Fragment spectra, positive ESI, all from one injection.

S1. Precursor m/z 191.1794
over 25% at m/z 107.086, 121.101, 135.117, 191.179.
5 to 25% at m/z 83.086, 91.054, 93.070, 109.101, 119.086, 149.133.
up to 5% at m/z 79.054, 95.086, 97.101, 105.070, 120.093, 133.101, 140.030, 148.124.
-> Assigned ions: 135.117 C10H15+, 121.101 C9H13+, 119.086 C9H11+, 107.086 C8H11+, 93.070 C7H9+, 83.086 C6H11+. Ion formula C14H23+; adduct and structure open. It comes off at 7.8 min.

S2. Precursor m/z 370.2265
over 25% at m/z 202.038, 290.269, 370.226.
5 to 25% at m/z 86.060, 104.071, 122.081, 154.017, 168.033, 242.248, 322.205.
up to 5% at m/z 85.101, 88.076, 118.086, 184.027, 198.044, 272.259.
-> Peaks explained: 322.205 C15H32NO4S+, 290.269 C16H36NO3+, 242.248 C15H32NO+, 202.038 C4H12NO6S+. Likely formula C16H35NO6S ([M+H]+, ion C16H36NO6S+). It comes off at 7.6 min.
Possible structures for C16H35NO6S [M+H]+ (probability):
- 0.22 CCCCCCCCCCCC[N+]([O-])(CCO)CCOS(=O)(=O)O (in silico)
- 0.78 something else

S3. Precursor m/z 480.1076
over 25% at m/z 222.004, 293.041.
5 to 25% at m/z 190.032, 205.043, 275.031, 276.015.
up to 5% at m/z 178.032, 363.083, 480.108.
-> Fragments: 293.041 C13H13N2O2S2+, 275.031 C13H11N2OS2+, 222.004 C10H8NOS2+. Likely formula C21H25N3O4S3 ([M+H]+, ion C21H26N3O4S3+). It comes off at 6.7 min.

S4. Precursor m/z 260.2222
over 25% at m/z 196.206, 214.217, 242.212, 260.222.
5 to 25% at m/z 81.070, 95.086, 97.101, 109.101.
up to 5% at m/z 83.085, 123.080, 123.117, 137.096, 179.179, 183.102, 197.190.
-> Assigned ions: 242.212 C14H28NO2+, 214.217 C13H28NO+, 196.206 C13H26N+, 109.101 C8H13+, 95.086 C7H11+, 81.070 C6H9+. Likely formula C14H29NO3 ([M+H]+, ion C14H30NO3+). Likely class: Carboxylic acids and derivatives. It comes off at 7.0 min.
Possible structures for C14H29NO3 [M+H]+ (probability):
- 0.09 NC(CCCCCCCCCCCCO)C(=O)O (in silico)
- 0.08 CCCCCCCCCCCC(O)C(N)C(=O)O (in silico)
- 0.83 something else

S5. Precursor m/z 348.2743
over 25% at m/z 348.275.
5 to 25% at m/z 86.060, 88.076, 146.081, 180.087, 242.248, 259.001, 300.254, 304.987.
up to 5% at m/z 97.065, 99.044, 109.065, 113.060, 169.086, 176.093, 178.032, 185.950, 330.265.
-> Peaks explained: 300.254 C17H34NO3+, 242.248 C15H32NO+, 86.060 C4H8NO+. Tentative composition C18H38NO5+. It comes off at 7.7 min.

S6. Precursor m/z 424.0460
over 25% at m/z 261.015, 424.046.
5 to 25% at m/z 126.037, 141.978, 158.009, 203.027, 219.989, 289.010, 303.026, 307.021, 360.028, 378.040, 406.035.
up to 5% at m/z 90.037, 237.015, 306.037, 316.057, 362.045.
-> Fragments: 406.035 C17H16N3O3S3+, 307.021 C13H11N2O3S2+, 261.015 C12H9N2OS2+. Likely formula C17H17N3O4S3 ([M+H]+, ion C17H18N3O4S3+). It comes off at 7.7 min.

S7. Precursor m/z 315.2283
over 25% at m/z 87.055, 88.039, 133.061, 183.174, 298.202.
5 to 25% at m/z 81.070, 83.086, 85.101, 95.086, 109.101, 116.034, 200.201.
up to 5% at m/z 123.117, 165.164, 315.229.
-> Fragments: 298.202 C16H28NO4+, 133.061 C4H9N2O3+, 88.039 C3H6NO2+. Likely formula C16H30N2O4 ([M+H]+, ion C16H31N2O4+). It comes off at 7.8 min.

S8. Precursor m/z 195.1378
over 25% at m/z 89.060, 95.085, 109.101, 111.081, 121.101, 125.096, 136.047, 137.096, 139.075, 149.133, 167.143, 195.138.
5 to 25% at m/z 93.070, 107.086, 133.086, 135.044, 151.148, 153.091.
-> Fragments: 167.143 C11H19O+, 149.133 C11H17+, 139.075 C8H11O2+, 125.096 C8H13O+, 111.081 C7H11O+, 109.101 C8H13+. Ion formula C12H19O2+; adduct and structure open. It comes off at 6.9 min.

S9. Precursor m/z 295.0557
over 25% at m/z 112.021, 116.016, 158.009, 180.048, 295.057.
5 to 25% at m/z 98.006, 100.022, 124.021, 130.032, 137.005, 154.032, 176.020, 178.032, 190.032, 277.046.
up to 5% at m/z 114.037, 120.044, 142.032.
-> Peaks explained: 180.048 C9H10NOS+, 158.009 C6H8NS2+, 137.005 C7H5OS+, 130.032 C5H8NOS+, 116.016 C4H6NOS+, 112.021 C5H6NS+. Likely formula C13H14N2O2S2 ([M+H]+, ion C13H15N2O2S2+). It comes off at 6.6 min.

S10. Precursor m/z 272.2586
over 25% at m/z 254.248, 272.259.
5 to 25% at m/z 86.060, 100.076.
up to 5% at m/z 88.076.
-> Likely formula C16H33NO2 ([M+H]+, ion C16H34NO2+). It comes off at 7.6 min.
Possible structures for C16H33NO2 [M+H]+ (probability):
- 0.11 CCCCCCCCCCCCN1CCOC(O)C1 (in silico)
- 0.89 something else

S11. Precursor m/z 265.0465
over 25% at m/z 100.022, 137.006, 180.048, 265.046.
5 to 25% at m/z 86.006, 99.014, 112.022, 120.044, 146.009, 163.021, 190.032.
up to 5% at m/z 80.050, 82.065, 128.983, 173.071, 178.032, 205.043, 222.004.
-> Peaks explained: 180.048 C9H10NOS+, 137.006 C7H5OS+, 100.022 C4H6NS+. Likely formula C12H12N2OS2 ([M+H]+, ion C12H13N2OS2+). It comes off at 7.4 min.
Possible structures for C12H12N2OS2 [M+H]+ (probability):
- 0.15 Oc1ccccc1C1=NC(C2N=CCS2)CS1 (in silico)
- 0.85 something else

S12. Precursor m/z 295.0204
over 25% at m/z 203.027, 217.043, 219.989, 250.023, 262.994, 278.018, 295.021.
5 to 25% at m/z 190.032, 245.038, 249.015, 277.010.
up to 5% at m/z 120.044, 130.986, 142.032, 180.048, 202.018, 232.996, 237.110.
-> Fragment formulas: 262.994 C11H7N2O2S2+, 219.989 C10H6NOS2+, 203.027 C10H7N2OS+. Likely formula C12H10N2O3S2 ([M+H]+, ion C12H11N2O3S2+). It comes off at 6.7 min.

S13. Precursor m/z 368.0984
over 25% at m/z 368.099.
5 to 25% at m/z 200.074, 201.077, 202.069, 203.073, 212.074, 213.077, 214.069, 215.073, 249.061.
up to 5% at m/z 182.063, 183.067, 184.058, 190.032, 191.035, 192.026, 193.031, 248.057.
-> No confident match or formula. It comes off at 7.2 min.

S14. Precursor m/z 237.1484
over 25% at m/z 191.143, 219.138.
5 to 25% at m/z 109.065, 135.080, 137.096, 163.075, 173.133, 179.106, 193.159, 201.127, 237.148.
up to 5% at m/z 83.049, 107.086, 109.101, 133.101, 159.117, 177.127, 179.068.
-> Peaks explained: 219.138 C14H19O2+, 191.143 C13H19O+. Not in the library, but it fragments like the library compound (CC(C(=O)O)=C1CCC2(C)CCC(O)C(C)C2C1=O) offset by -30.0106 = -CH2O. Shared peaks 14, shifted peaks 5. Formula C14H20O3, [M+H]+. The formula is firmer than the structure. It comes off at 6.9 min.

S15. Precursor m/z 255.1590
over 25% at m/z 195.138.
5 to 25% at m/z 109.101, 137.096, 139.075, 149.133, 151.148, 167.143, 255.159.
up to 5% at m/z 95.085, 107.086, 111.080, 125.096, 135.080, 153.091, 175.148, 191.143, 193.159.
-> Main product ions: 195.138 C12H19O2+, 151.148 C11H19+, 139.075 C8H11O2+, 109.101 C8H13+. Ion formula C14H23O4+; adduct and structure open. It comes off at 6.9 min.

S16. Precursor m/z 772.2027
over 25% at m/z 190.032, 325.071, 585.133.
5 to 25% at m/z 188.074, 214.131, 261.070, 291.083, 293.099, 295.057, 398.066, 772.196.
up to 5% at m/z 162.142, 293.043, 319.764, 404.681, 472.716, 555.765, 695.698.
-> No confident match or formula. It comes off at 7.6 min.

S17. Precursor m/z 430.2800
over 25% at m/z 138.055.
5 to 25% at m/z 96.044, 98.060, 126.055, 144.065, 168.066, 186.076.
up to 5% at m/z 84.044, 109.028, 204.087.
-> Fragments: 186.076 C8H12NO4+, 168.066 C8H10NO3+, 144.065 C6H10NO3+, 138.055 C7H8NO2+, 126.055 C6H8NO2+, 98.060 C5H8NO+. Ion formula C22H40NO7+; adduct and structure open. It comes off at 7.3 min.
Possible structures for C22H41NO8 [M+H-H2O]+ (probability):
- 0.09 CCCCCCCCCCCC(O)CC(=O)OC1C(O)C(CO)OC(O)C1NC(C)=O
- 0.91 something else

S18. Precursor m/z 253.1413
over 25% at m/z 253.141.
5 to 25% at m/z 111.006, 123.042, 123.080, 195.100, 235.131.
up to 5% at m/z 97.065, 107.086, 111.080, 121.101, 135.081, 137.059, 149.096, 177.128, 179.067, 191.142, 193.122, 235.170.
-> Fragment formulas: 235.131 C12H20NaO3+, 195.100 C9H16NaO3+, 193.122 C12H17O2+, 123.080 C8H11O+, 123.042 C5H8NaO2+, 111.006 C3H4NaO3+. Likely formula C12H22O4 ([M+Na]+, ion C12H22NaO4+). It comes off at 6.7 min.
Possible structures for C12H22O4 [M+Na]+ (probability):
- 0.06 CC1(C)OC(C)(C(C)(C)O)CCC1C(=O)O
- 0.04 4-hydroxy-6-[(4S)-4-hydroxyhexyl]-5-methyloxan-2-one, CCC(O)CCCC1OC(=O)CC(O)C1C
- 0.90 something else

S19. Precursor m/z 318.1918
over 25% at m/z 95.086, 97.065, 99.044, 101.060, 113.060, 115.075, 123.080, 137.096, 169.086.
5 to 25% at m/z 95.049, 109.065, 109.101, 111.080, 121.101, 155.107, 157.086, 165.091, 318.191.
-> Fragments: 113.060 C6H9O2+, 101.060 C5H9O2+, 99.044 C5H7O2+, 97.065 C6H9O+. Likely formula C15H24O6 ([M+NH4]+, ion C15H28NO6+). It comes off at 7.0 min.

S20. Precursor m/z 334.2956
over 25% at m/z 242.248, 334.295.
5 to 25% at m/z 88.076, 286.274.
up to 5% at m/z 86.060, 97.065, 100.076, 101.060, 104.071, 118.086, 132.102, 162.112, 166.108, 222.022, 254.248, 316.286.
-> Fragment formulas: 286.274 C17H36NO2+, 242.248 C15H32NO+, 166.108 C6H16NO4+, 104.071 C4H10NO2+, 88.076 C4H10NO+, 86.060 C4H8NO+. Likely formula C18H39NO4 ([M+H]+, ion C18H40NO4+). It comes off at 7.5 min.
Possible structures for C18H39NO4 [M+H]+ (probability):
- 0.12 CCCCCCCCCCCC[N+]([O-])(CCO)CCOCCO (in silico)
- 0.11 3-[2,3-dihydroxypropyl(dodecyl)amino]propane-1,2-diol, CCCCCCCCCCCCN(CC(O)CO)CC(O)CO
- 0.77 something else

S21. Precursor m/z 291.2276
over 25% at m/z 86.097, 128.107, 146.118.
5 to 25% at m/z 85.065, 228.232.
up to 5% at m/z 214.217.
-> Assigned ions: 146.118 C7H16NO2+, 128.107 C7H14NO+, 86.097 C5H12N+, 85.065 C5H9O+. Ion formula C14H31N2O4+; adduct and structure open. It comes off at 7.4 min.

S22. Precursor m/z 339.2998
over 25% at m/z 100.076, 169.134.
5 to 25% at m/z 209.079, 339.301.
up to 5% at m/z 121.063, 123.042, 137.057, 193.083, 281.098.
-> Ion formula C20H39N2O2+; adduct and structure open. It comes off at 7.0 min.

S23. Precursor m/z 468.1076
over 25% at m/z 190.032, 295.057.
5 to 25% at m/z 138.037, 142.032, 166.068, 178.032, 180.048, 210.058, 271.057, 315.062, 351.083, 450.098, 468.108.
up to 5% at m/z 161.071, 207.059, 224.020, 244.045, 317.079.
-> Peaks explained: 450.098 C20H24N3O3S3+, 295.057 C13H15N2O2S2+, 190.032 C10H8NOS+, 138.037 C7H8NS+. Likely formula C20H25N3O4S3 ([M+H]+, ion C20H26N3O4S3+). It comes off at 6.5 min.

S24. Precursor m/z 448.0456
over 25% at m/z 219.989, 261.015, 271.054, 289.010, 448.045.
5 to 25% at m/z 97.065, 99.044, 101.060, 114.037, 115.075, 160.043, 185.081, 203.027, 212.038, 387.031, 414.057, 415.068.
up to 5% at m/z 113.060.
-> Fragment formulas: 289.010 C13H9N2O2S2+, 261.015 C12H9N2OS2+. Likely formula C19H17N3O4S3 ([M+H]+, ion C19H18N3O4S3+). It comes off at 7.6 min.

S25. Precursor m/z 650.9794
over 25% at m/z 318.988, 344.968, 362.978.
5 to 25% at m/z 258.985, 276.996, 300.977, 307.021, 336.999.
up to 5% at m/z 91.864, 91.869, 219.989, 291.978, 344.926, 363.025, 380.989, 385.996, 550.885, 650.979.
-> Not annotated. It comes off at 6.6 min.

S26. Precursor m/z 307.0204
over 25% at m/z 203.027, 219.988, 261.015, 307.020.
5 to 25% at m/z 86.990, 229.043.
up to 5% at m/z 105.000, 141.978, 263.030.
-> Ion formula C13H11N2O3S2+; adduct and structure open. It comes off at 6.5 min.

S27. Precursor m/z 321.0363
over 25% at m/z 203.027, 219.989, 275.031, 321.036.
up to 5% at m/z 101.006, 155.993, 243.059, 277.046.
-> Assigned ions: 275.031 C13H11N2OS2+, 219.989 C10H6NOS2+. Likely formula C14H12N2O3S2 ([M+H]+, ion C14H13N2O3S2+). It comes off at 6.9 min.
Possible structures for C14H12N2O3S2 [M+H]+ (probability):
- 0.15 CC1(C(=O)O)CSC(c2csc(-c3ccccc3O)n2)=N1 (in silico)
- 0.85 something else

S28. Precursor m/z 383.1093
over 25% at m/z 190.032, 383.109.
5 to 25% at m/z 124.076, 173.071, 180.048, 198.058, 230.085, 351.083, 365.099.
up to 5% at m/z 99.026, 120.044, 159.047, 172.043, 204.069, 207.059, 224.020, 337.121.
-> Fragments: 365.099 C17H21N2O3S2+, 351.083 C16H19N2O3S2+, 230.085 C10H16NO3S+, 198.058 C9H12NO2S+, 190.032 C10H8NOS+, 180.048 C9H10NOS+. Likely formula C17H22N2O4S2 ([M+H]+, ion C17H23N2O4S2+). It comes off at 7.2 min.
Possible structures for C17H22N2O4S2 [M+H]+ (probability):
- 0.11 COC(=O)CCC(O)C1CSC(C2CSC(c3ccccc3O)=N2)N1 (in silico)
- 0.07 COC(=O)C(C)C(O)C1CSC(C2CSC(c3ccccc3O)=N2)N1 (in silico)
- 0.82 something else

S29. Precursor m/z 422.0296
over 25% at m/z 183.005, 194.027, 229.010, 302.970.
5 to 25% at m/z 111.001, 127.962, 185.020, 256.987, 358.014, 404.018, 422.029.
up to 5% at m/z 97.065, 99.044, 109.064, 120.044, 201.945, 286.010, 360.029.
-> Fragment formulas: 404.018 C17H14N3O3S3+, 358.014 C16H12N3OS3+, 194.027 C9H8NO2S+, 183.005 C7H7N2S2+. Likely formula C17H15N3O4S3 ([M+H]+, ion C17H16N3O4S3+). It comes off at 7.0 min.

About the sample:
Sample origin: Escherichia coli
MS platform: Q Exactive
Preparation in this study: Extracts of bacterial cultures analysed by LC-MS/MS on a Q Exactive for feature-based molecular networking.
Strain: Nissle
Project: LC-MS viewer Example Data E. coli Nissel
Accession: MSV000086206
